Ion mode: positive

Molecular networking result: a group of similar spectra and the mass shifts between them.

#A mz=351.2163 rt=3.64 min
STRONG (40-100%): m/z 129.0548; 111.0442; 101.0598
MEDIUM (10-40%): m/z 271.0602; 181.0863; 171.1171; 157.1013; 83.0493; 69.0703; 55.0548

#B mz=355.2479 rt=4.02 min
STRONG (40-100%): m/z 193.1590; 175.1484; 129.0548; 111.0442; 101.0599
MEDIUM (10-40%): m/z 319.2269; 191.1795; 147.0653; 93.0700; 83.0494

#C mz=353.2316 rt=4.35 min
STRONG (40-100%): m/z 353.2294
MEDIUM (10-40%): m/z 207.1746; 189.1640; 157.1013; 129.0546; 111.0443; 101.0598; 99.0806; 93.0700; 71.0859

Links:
C = A +H2 (2.0153)
B = C +H2 (2.0163)

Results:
C: Assigned ions: 101.0598 C5H9O2+, 93.0700 C7H9+. Neutral formula C20H34O6 ([M+H-H2O]+); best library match 6,15-diketo-13,14-dihydroprostaglandinf1alpha, SMILES C(CCC(=O)CC1C(O)CC(O)C1CCC(=O)CCCCC)CC(=O)O. Compound class: Lipids and lipid-like molecules / Fatty Acyls.
A: C20H30O5, [M+H]+, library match (level 2). SMILES CCC=CCC(O)C=CC1C(O)CC2OC(=CCCCC(=O)O)CC21. Class: Hydroxy acids and derivatives.
B: Composition C20H35O5+; not identified further.
